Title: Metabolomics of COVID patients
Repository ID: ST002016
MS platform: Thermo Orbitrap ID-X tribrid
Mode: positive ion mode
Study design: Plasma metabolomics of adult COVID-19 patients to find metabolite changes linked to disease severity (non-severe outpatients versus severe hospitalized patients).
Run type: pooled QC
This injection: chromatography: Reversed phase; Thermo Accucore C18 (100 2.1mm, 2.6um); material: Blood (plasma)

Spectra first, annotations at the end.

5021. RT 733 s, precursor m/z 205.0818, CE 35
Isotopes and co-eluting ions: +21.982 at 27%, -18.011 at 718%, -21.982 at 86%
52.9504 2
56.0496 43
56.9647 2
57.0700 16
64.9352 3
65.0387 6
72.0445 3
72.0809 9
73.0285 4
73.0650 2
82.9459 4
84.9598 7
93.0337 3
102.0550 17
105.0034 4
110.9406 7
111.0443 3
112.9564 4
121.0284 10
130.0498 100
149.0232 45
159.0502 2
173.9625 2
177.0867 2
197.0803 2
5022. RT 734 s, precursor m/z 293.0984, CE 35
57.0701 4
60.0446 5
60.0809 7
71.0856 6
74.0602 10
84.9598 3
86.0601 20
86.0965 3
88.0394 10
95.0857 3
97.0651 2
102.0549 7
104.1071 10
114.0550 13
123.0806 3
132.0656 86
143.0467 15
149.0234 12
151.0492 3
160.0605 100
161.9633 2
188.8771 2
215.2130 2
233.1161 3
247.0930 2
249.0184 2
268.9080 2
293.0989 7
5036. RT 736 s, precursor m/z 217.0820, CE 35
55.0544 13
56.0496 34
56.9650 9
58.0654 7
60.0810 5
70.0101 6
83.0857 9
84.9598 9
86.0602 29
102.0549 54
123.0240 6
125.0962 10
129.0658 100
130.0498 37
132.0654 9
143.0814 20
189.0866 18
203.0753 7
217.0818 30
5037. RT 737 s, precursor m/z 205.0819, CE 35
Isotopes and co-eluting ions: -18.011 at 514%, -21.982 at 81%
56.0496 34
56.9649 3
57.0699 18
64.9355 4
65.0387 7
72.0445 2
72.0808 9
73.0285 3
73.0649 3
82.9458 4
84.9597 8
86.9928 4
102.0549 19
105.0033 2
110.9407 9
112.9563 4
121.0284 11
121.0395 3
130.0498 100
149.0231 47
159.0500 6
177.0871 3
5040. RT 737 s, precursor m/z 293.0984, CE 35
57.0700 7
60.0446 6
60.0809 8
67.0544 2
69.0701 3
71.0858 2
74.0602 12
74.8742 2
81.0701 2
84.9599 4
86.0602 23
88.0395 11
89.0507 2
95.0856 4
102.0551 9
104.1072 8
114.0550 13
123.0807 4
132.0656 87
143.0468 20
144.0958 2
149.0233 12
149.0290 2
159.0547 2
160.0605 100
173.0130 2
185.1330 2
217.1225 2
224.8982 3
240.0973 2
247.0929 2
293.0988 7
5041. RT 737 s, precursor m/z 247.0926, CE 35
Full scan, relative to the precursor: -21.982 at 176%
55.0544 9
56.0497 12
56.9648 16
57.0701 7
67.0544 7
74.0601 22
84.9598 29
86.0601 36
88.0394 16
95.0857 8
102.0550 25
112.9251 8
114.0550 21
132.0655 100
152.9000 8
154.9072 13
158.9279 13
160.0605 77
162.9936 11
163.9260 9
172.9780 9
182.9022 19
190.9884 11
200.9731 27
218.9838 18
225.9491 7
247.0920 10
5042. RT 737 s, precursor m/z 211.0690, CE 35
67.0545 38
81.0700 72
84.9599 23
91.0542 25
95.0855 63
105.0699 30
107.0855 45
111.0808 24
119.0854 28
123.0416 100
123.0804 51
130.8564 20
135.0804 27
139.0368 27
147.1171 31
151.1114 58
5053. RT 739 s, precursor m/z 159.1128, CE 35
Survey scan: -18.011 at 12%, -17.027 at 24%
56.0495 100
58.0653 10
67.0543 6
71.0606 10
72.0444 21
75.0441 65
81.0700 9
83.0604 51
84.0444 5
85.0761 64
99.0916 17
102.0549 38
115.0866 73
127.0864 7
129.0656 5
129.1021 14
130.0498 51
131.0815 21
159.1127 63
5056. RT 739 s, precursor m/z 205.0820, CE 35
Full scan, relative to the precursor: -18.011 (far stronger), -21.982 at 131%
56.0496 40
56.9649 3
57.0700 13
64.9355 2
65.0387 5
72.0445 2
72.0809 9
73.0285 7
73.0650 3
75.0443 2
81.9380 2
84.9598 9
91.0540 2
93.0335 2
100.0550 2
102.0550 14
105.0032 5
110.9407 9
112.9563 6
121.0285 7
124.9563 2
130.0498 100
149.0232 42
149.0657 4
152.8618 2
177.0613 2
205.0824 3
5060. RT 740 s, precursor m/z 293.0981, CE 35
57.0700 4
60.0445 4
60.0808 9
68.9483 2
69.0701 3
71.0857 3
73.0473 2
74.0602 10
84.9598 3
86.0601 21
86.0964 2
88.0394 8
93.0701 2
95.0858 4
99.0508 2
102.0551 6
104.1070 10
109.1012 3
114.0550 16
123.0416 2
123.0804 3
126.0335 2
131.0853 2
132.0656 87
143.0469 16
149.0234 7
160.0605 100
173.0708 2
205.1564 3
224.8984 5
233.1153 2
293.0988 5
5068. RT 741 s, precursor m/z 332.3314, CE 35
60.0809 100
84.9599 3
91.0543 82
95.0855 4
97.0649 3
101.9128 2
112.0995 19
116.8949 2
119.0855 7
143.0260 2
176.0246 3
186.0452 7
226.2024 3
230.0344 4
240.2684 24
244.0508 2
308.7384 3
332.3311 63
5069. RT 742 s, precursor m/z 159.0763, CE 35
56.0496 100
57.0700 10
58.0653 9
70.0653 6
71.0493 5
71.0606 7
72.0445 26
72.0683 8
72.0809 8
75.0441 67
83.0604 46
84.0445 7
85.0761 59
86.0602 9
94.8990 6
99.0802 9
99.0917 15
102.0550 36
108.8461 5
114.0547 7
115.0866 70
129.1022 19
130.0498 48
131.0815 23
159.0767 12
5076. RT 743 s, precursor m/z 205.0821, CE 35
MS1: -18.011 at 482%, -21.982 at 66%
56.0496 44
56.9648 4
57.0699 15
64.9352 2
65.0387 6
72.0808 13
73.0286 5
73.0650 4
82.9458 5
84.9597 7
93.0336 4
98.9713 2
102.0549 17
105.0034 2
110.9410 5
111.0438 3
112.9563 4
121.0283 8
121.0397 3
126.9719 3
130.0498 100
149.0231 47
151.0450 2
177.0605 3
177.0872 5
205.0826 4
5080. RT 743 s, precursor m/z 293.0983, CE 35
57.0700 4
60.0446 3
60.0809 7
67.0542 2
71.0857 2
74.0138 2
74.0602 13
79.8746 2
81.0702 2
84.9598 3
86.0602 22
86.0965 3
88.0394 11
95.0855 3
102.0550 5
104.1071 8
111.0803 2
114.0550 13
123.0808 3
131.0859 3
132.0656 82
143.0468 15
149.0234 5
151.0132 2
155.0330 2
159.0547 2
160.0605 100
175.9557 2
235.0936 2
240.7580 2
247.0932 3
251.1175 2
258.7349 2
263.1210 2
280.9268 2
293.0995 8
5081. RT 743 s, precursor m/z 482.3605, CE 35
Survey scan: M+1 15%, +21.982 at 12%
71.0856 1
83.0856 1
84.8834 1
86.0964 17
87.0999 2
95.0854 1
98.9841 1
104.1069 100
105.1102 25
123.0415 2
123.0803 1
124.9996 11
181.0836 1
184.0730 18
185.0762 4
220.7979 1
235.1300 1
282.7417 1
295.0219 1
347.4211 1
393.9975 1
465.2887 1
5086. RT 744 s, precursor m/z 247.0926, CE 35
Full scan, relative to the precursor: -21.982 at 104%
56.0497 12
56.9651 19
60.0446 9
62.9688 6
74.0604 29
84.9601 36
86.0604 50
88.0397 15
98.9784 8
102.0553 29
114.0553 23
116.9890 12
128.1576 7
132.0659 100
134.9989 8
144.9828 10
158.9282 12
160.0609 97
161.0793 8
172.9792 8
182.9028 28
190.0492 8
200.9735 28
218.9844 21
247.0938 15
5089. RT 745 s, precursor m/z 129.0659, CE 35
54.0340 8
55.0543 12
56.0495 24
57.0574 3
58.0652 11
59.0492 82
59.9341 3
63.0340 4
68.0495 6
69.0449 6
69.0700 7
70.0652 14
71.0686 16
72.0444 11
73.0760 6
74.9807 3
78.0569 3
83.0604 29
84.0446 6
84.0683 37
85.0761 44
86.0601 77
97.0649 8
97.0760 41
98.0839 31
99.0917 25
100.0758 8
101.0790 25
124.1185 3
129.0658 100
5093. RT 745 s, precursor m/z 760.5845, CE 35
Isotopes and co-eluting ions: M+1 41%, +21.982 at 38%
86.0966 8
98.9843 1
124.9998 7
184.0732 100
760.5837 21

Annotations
5021 (205.0818): Likely formula C7H12N2O5 ([M+H]+, ion C7H13N2O5+). Class: Carboxylic acids and derivatives.
Possible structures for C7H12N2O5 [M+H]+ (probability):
- O=CN(CCNCC(=O)O)CC(=O)O (in silico): 0.18
- glycyl-glutamate, NCC(=O)NC(CCC(=O)O)C(=O)O: 0.04
- none of these: 0.78
Fragment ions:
- 56.0496: C3H6N+ loss of C4H7NO5
- 57.0700: C4H9+ loss of C3H4N2O5
- 65.0387: C5H5+ loss of C2H8N2O5
- 72.0809: C4H10N+ loss of C3H3NO5
- 73.0285: C3H5O2+ loss of C4H8N2O3
- 102.0550: C4H8NO2+ loss of C3H5NO3
- 130.0498: C5H8NO3+ loss of C2H5NO2
5022 (293.0984): [M+H]+ of C10H16N2O8: EDTA, O=C(O)CN(CCN(CC(=O)O)CC(=O)O)CC(=O)O, or an isomer much like it.
Possible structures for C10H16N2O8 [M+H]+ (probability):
- EDTA, O=C(O)CN(CCN(CC(=O)O)CC(=O)O)CC(=O)O: 0.46
- none of these: 0.54
Fragment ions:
- 57.0701: C4H9+
- 60.0446: C2H6NO+
- 60.0809: C3H10N+
- 71.0856: C5H11+
- 74.0602: C3H8NO+
- 86.0601: C4H8NO+
- 88.0394: C3H6NO2+
- 102.0549: C4H8NO2+ loss of C6H9NO6
- 104.1071: C5H14NO+ loss of C5H3NO7
- 114.0550: C5H8NO2+ loss of C5H9NO6
- 132.0656: C5H10NO3+ loss of C5H7NO5
- 149.0234: C8H5O3+ loss of C2H12N2O5
- 160.0605: C6H10NO4+ loss of C4H7NO4
- 293.0989: C10H17N2O8+ (precursor)
5036 (217.0820): Ion formula C8H13N2O5+; adduct and structure open.
Possible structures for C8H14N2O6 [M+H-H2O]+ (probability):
- Ethylenediaminetriacetic acid, O=C(O)CNCCN(CC(=O)O)CC(=O)O: 0.30
- none of these: 0.70
Fragment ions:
- 55.0544: C4H7+ loss of C4H6N2O5
- 56.0496: C3H6N+ loss of C5H7NO5
- 58.0654: C3H8N+ loss of C5H5NO5
- 60.0810: C3H10N+ loss of C5H3NO5
- 83.0857: C6H11+ loss of C2H2N2O5
- 86.0602: C4H8NO+ loss of C4H5NO4
- 102.0549: C4H8NO2+ loss of C4H5NO3
- 129.0658: C5H9N2O2+ loss of C3H4O3
- 130.0498: C5H8NO3+ loss of C3H5NO2
- 132.0654: C5H10NO3+ loss of C3H3NO2
- 143.0814: C6H11N2O2+ loss of C2H2O3
- 189.0866: C7H13N2O4+ loss of CO
- 217.0818: C8H13N2O5+ (precursor)
5037 (205.0819): Likely formula C7H12N2O5 ([M+H]+, ion C7H13N2O5+). Class: Carboxylic acids and derivatives.
Possible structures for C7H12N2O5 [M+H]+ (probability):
- O=CN(CCNCC(=O)O)CC(=O)O (in silico): 0.18
- glycyl-glutamate, NCC(=O)NC(CCC(=O)O)C(=O)O: 0.04
- none of these: 0.78
Fragment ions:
- 56.0496: C3H6N+ loss of C4H7NO5
- 57.0699: C4H9+ loss of C3H4N2O5
- 65.0387: C5H5+ loss of C2H8N2O5
- 72.0808: C4H10N+ loss of C3H3NO5
- 102.0549: C4H8NO2+ loss of C3H5NO3
- 130.0498: C5H8NO3+ loss of C2H5NO2
5040 (293.0984): [M+H]+ of C10H16N2O8: EDTA, O=C(O)CN(CCN(CC(=O)O)CC(=O)O)CC(=O)O, or an isomer much like it. Class: Carboxylic acids and derivatives.
Possible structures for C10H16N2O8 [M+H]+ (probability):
- EDTA, O=C(O)CN(CCN(CC(=O)O)CC(=O)O)CC(=O)O: 0.45
- none of these: 0.55
Fragment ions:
- 57.0700: C4H9+
- 60.0446: C2H6NO+
- 60.0809: C3H10N+
- 74.0602: C3H8NO+
- 86.0602: C4H8NO+
- 88.0395: C3H6NO2+
- 95.0856: C7H11+ loss of C3H6N2O8
- 102.0551: C4H8NO2+ loss of C6H9NO6
- 104.1072: C5H14NO+ loss of C5H3NO7
- 114.0550: C5H8NO2+ loss of C5H9NO6
- 123.0807: C8H11O+ loss of C2H6N2O7
- 132.0656: C5H10NO3+ loss of C5H7NO5
- 149.0233: C8H5O3+ loss of C2H12N2O5
- 160.0605: C6H10NO4+ loss of C4H7NO4
- 293.0988: C10H17N2O8+ (precursor)
5041 (247.0926): Ion formula C9H15N2O6+; adduct and structure open.
Possible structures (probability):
- O=C(O)CN(CO)CCN(CC(=O)O)CC(=O)O as [M+H-H2O]+: 0.24
- C=[N+](CCN(CC(=O)O)CC(=O)O)CC(=O)O as [M]+: 0.09
- none of these: 0.67
Fragment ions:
- 55.0544: C4H7+ loss of C5H8N2O6
- 56.0497: C3H6N+ loss of C6H9NO6
- 57.0701: C4H9+ loss of C5H6N2O6
- 67.0544: C5H7+ loss of C4H8N2O6
- 74.0601: C3H8NO+ loss of C6H7NO5
- 86.0601: C4H8NO+ loss of C5H7NO5
- 88.0394: C3H6NO2+ loss of C6H9NO4
- 95.0857: C7H11+ loss of C2H4N2O6
- 102.0550: C4H8NO2+ loss of C5H7NO4
- 114.0550: C5H8NO2+ loss of C4H7NO4
- 132.0655: C5H10NO3+ loss of C4H5NO3
- 160.0605: C6H10NO4+ loss of C3H5NO2
- 247.0920: C9H15N2O6+ (precursor)
5042 (211.0690): Ion formula C7H12N2NaO4+; adduct and structure open. This ion alone may not settle the call.
Fragment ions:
- 67.0545: C5H7+ loss of C2H5N2NaO4
- 81.0700: C6H9+ loss of CH3N2NaO4
- 91.0542: C7H7+ loss of H5N2NaO4
- 95.0855: C7H11+ loss of HN2NaO4
- 111.0808: C7H11O+ loss of HN2NaO3
- 123.0416: C5H8NaO2+ loss of C2H4N2O2
- 139.0368: C5H8NaO3+ loss of C2H4N2O
5053 (159.1128): Ion formula probably C7H15N2O2+.
Fragment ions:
- 56.0495: C3H6N+ loss of C4H9NO2
- 58.0653: C3H8N+ loss of C4H7NO2
- 67.0543: C5H7+ loss of C2H8N2O2
- 71.0606: C3H7N2+ loss of C4H8O2
- 72.0444: C3H6NO+ loss of C4H9NO
- 75.0441: C3H7O2+ loss of C4H8N2
- 81.0700: C6H9+ loss of CH6N2O2
- 83.0604: C4H7N2+ loss of C3H8O2
- 84.0444: C4H6NO+ loss of C3H9NO
- 85.0761: C4H9N2+ loss of C3H6O2
- 99.0916: C5H11N2+ loss of C2H4O2
- 102.0549: C4H8NO2+ loss of C3H7N
- 115.0866: C5H11N2O+ loss of C2H4O
- 127.0864: C6H11N2O+ loss of CH4O
- 129.0656: C5H9N2O2+ loss of C2H6
- 129.1021: C6H13N2O+ loss of CH2O
- 131.0815: C5H11N2O2+ loss of C2H4
- 159.1127: C7H15N2O2+ (precursor)
5056 (205.0820): Likely formula C7H12N2O5 ([M+H]+, ion C7H13N2O5+).
Possible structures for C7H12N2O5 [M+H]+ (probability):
- O=CN(CCNCC(=O)O)CC(=O)O (in silico): 0.18
- glycyl-glutamate, NCC(=O)NC(CCC(=O)O)C(=O)O: 0.04
- none of these: 0.78
Fragment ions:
- 56.0496: C3H6N+ loss of C4H7NO5
- 57.0700: C4H9+ loss of C3H4N2O5
- 65.0387: C5H5+ loss of C2H8N2O5
- 72.0809: C4H10N+ loss of C3H3NO5
- 73.0285: C3H5O2+ loss of C4H8N2O3
- 102.0550: C4H8NO2+ loss of C3H5NO3
- 130.0498: C5H8NO3+ loss of C2H5NO2
- 205.0824: C7H13N2O5+ (precursor)
5060 (293.0981): [M+H]+ of C10H16N2O8: EDTA, O=C(O)CN(CCN(CC(=O)O)CC(=O)O)CC(=O)O, or an isomer much like it. Class: Carboxylic acids and derivatives.
Possible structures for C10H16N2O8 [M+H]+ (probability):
- EDTA, O=C(O)CN(CCN(CC(=O)O)CC(=O)O)CC(=O)O: 0.45
- none of these: 0.55
Fragment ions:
- 60.0808: C3H10N+
- 74.0602: C3H8NO+
- 86.0601: C4H8NO+
- 88.0394: C3H6NO2+
- 102.0551: C4H8NO2+ loss of C6H9NO6
- 104.1070: C5H14NO+ loss of C5H3NO7
- 114.0550: C5H8NO2+ loss of C5H9NO6
- 132.0656: C5H10NO3+ loss of C5H7NO5
- 149.0234: C8H5O3+ loss of C2H12N2O5
- 160.0605: C6H10NO4+ loss of C4H7NO4
- 293.0988: C10H17N2O8+ (precursor)
5068 (332.3314): Likely formula C23H42N ([M]+, ion C23H42N+).
Possible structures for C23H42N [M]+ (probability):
- Benzyl-dimethyl-tetradecylammonium, CCCCCCCCCCCCCC[N+](C)(C)Cc1ccccc1: 0.16
- CCCCCCCCCCCCC(Cc1ccccc1)[N+](C)(C)C (in silico): 0.07
- C[N+](C)(C)CCCCCCCCCCCCCCc1ccccc1 (in silico): 0.04
- none of these: 0.73
Fragment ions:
- 60.0809: C3H10N+
- 91.0543: C7H7+
- 119.0855: C9H11+
- 240.2684: C16H34N+ loss of C7H8
- 332.3311: C23H42N+ (precursor)
5069 (159.0763): Ion formula C6H11N2O3+; adduct and structure open.
Fragment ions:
- 56.0496: C3H6N+ loss of C3H5NO3
- 57.0700: C4H9+ loss of C2H2N2O3
- 58.0653: C3H8N+ loss of C3H3NO3
- 70.0653: C4H8N+ loss of C2H3NO3
- 71.0493: C4H7O+ loss of C2H4N2O2
- 71.0606: C3H7N2+ loss of C3H4O3
- 72.0445: C3H6NO+ loss of C3H5NO2
- 72.0809: C4H10N+ loss of C2HNO3
- 75.0441: C3H7O2+ loss of C3H4N2O
- 83.0604: C4H7N2+ loss of C2H4O3
- 84.0445: C4H6NO+ loss of C2H5NO2
- 85.0761: C4H9N2+ loss of C2H2O3
- 86.0602: C4H8NO+ loss of C2H3NO2
- 102.0550: C4H8NO2+ loss of C2H3NO
- 114.0547: C5H8NO2+ loss of CH3NO
- 115.0866: C5H11N2O+ loss of CO2
- 130.0498: C5H8NO3+ loss of CH3N
- 131.0815: C5H11N2O2+ loss of CO
- 159.0767: C6H11N2O3+ (precursor)
5076 (205.0821): Likely formula C7H12N2O5 ([M+H]+, ion C7H13N2O5+). Class: Carboxylic acids and derivatives.
Possible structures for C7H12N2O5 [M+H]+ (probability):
- O=CN(CCNCC(=O)O)CC(=O)O (in silico): 0.18
- glycyl-glutamate, NCC(=O)NC(CCC(=O)O)C(=O)O: 0.04
- none of these: 0.78
Fragment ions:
- 56.0496: C3H6N+ loss of C4H7NO5
- 57.0699: C4H9+ loss of C3H4N2O5
- 65.0387: C5H5+ loss of C2H8N2O5
- 72.0808: C4H10N+ loss of C3H3NO5
- 73.0286: C3H5O2+ loss of C4H8N2O3
- 73.0650: C4H9O+ loss of C3H4N2O4
- 93.0336: C6H5O+ loss of CH8N2O4
- 102.0549: C4H8NO2+ loss of C3H5NO3
- 130.0498: C5H8NO3+ loss of C2H5NO2
- 177.0872: C6H13N2O4+ loss of CO
- 205.0826: C7H13N2O5+ (precursor)
5080 (293.0983): [M+H]+ of C10H16N2O8: EDTA, O=C(O)CN(CCN(CC(=O)O)CC(=O)O)CC(=O)O, or an isomer much like it.
Possible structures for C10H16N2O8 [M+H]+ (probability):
- EDTA, O=C(O)CN(CCN(CC(=O)O)CC(=O)O)CC(=O)O: 0.46
- none of these: 0.54
Fragment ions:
- 60.0809: C3H10N+
- 74.0602: C3H8NO+
- 86.0602: C4H8NO+
- 88.0394: C3H6NO2+
- 102.0550: C4H8NO2+ loss of C6H9NO6
- 104.1071: C5H14NO+ loss of C5H3NO7
- 114.0550: C5H8NO2+ loss of C5H9NO6
- 132.0656: C5H10NO3+ loss of C5H7NO5
- 149.0234: C8H5O3+ loss of C2H12N2O5
- 160.0605: C6H10NO4+ loss of C4H7NO4
- 293.0995: C10H17N2O8+ (precursor)
5081 (482.3605): [M+H]+ of LPC O-16:0, C24H52NO6P; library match, given at the level the spectrum supports.
Fragment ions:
- 71.0856: C5H11+
- 86.0964: C5H12N+
- 104.1069: C5H14NO+
- 124.9996: C2H6O4P+
- 184.0730: C5H15NO4P+
5086 (247.0926): Ion formula C9H15N2O6+; adduct and structure open.
Possible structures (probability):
- O=C(O)CN(CO)CCN(CC(=O)O)CC(=O)O as [M+H-H2O]+: 0.24
- C=[N+](CCN(CC(=O)O)CC(=O)O)CC(=O)O as [M]+: 0.09
- none of these: 0.67
Fragment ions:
- 56.0497: C3H6N+ loss of C6H9NO6
- 60.0446: C2H6NO+ loss of C7H9NO5
- 74.0604: C3H8NO+ loss of C6H7NO5
- 86.0604: C4H8NO+ loss of C5H7NO5
- 88.0397: C3H6NO2+ loss of C6H9NO4
- 102.0553: C4H8NO2+ loss of C5H7NO4
- 114.0553: C5H8NO2+ loss of C4H7NO4
- 132.0659: C5H10NO3+ loss of C4H5NO3
- 160.0609: C6H10NO4+ loss of C3H5NO2
- 247.0938: C9H15N2O6+ (precursor)
5089 (129.0659): Ion formula C5H9N2O2+; adduct and structure open.
Fragment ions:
- 54.0340: C3H4N+ loss of C2H5NO2
- 55.0543: C4H7+ loss of CH2N2O2
- 56.0495: C3H6N+ loss of C2H3NO2
- 58.0652: C3H8N+ loss of C2HNO2
- 59.0492: C3H7O+ loss of C2H2N2O
- 68.0495: C4H6N+ loss of CH3NO2
- 69.0449: C3H5N2+ loss of C2H4O2
- 70.0652: C4H8N+ loss of CHNO2
- 72.0444: C3H6NO+ loss of C2H3NO
- 73.0760: C3H9N2+ loss of C2O2
- 83.0604: C4H7N2+ loss of CH2O2
- 84.0446: C4H6NO+ loss of CH3NO
- 85.0761: C4H9N2+ loss of CO2
- 86.0601: C4H8NO+ loss of HNCO
- 129.0658: C5H9N2O2+ (precursor)
5093 (760.5845): Likely formula C42H82NO8P ([M+H]+, ion C42H83NO8P+).
Fragment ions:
- 86.0966: C5H12N+
- 124.9998: C2H6O4P+
- 184.0732: C5H15NO4P+
- 760.5837: C42H83NO8P+ (precursor)
